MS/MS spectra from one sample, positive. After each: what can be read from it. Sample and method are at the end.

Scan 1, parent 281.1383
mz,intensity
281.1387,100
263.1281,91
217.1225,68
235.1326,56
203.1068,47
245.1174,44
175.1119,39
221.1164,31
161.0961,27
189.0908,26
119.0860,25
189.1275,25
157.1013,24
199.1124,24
Assigned ions: 263.1281 C15H19O4+, 217.1225 C14H17O2+. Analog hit: artemisinin | CC1CCC2C(C)C(=O)OC3OC4(C)CCC1C32OO4 | [M+H-H2O]+ | delta +15.9949 | +O. (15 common, 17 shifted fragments) Ion formula C15H21O5+. The formula is firmer than the structure. Retention time: 5.3 min.

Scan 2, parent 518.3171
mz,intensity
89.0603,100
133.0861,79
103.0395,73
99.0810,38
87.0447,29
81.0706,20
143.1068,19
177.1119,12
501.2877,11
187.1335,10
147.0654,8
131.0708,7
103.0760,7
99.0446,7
Peaks explained: 133.0861 C6H13O3+, 103.0395 C4H7O3+, 89.0603 C4H9O2+. Ion C22H48NO12+, likely [M+NH4]+ of C22H44O12; structure open. Retention time: 5.3 min.

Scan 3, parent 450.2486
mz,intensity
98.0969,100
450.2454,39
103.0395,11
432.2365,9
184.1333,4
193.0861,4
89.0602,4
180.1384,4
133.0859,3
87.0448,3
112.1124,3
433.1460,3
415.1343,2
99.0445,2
Peaks explained: 103.0395 C4H7O3+, 98.0969 C6H12N+. Ion C24H36NO7+, likely [M+H]+ of C24H35NO7; structure open. Retention time: 5.5 min.

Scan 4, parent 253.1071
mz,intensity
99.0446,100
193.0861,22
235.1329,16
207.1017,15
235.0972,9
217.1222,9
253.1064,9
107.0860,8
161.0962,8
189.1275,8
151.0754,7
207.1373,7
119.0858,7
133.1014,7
Peaks explained: 235.0972 C13H15O4+, 207.1017 C12H15O3+, 193.0861 C11H13O3+, 161.0962 C11H13O+, 107.0860 C8H11+, 99.0446 C5H7O2+. Ion formula C13H17O5+; adduct and structure open. Retention time: 5.5 min.

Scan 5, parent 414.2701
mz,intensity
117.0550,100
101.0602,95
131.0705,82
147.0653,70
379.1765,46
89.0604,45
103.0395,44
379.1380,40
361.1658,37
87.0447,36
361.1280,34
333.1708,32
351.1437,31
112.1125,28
Peaks explained: 147.0653 C6H11O4+, 131.0705 C6H11O3+, 117.0550 C5H9O3+, 103.0395 C4H7O3+, 101.0602 C5H9O2+, 89.0604 C4H9O2+. Ion formula C18H40NO9+; adduct and structure open. Likely class: Carboxylic acids and derivatives. Retention time: 5.5 min.

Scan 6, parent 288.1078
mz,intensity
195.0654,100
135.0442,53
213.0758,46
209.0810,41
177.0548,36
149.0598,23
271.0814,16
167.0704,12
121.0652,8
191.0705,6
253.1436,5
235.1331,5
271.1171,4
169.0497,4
Main product ions: 213.0758 C10H13O5+, 209.0810 C11H13O4+, 195.0654 C10H11O4+, 135.0442 C8H7O2+. Ion C12H18NO7+, likely [M+NH4]+ of C12H14O7; structure open. Retention time: 5.5 min.

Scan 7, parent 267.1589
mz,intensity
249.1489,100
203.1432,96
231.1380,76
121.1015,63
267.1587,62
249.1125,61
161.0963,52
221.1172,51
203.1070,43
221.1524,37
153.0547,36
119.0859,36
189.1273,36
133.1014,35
Fragment formulas: 249.1489 C15H21O3+, 231.1380 C15H19O2+, 203.1432 C14H19O+. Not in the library, but it fragments like Damsin (C=C1C(=O)OC2C1CCC(C)C1CCC(=O)C12C) offset by +18.0106 = +H2O. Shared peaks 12, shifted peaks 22. That gives C15H23O4+. The formula is firmer than the structure. Retention time: 5.7 min.

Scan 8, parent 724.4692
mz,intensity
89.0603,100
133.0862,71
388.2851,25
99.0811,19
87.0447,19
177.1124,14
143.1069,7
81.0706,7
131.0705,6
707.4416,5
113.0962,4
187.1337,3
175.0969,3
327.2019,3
Main product ions: 388.2851 C24H38NO3+, 133.0862 C6H13O3+, 99.0811 C6H11O+, 89.0603 C4H9O2+. Ion formula C32H70NO16+; adduct and structure open. Likely class: Organooxygen compounds. Retention time: 5.7 min.

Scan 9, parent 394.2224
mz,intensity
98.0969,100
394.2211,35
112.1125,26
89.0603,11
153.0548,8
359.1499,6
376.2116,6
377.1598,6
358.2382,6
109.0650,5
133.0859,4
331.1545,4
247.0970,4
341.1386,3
Assigned ions: 112.1125 C7H14N+, 98.0969 C6H12N+. Ion formula C21H32NO6+; adduct and structure open. Retention time: 5.9 min.

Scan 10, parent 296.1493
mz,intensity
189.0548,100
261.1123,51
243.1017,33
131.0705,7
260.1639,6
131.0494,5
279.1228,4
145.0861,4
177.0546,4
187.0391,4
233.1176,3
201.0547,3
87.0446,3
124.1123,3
Fragments: 261.1123 C15H17O4+, 243.1017 C15H15O3+. [M+NH4]+ of C15H18O5. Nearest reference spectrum Meranzin, o1c(=O)ccc2ccc(OC)c(CC(O)C(C)(C)O)c12; the fit is partial, so an isomer is as likely. (Phenylpropanoids and polyketides > Coumarins and derivatives). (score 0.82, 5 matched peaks). Retention time: 5.9 min.

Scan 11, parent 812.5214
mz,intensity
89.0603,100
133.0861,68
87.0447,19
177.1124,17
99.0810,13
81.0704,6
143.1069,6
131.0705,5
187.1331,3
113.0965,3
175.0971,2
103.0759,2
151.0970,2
Fragments: 133.0861 C6H13O3+, 89.0603 C4H9O2+, 87.0447 C4H7O2+. Ion C36H78NO18+, likely [M+NH4]+ of C36H74O18; structure open. Likely class: Organooxygen compounds. Retention time: 6.0 min.
Ranked candidates for C36H74O18 [M+NH4]+: CCC(COCCOCCOCCOCCOCCO)(COCCOCCOCCOCCOCCO)COCCOCCOCCOCCOCCO 30%; CCC(COCCOCCOCCOCCO)(COCCOCCOCCOCCO)COCCOCCOCCOCCOCCOCCOCCO (in silico) 5%; CCC(CO)(COCCOCCOCCOCCOCCOCCOCCO)COCCOCCOCCOCCOCCOCCOCCOCCO (in silico) 4%; none of these 61%

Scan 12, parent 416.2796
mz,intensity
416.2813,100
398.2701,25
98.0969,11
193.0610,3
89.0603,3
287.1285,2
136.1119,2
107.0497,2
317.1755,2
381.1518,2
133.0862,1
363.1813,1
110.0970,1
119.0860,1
Peaks explained: 398.2701 C25H36NO3+, 287.1285 C17H19O4+, 136.1119 C9H14N+, 98.0969 C6H12N+. Ion C25H38NO4+, likely [M+H]+ of C25H37NO4; structure open. Retention time: 6.0 min.

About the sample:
Source given for the study: environmental samples
Acquired on: Q Exactive
Preparation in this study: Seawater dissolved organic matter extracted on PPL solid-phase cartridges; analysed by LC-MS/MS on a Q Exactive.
Extract: PPL solid phase extraction
Setting: coastal survey (SMART)
Material: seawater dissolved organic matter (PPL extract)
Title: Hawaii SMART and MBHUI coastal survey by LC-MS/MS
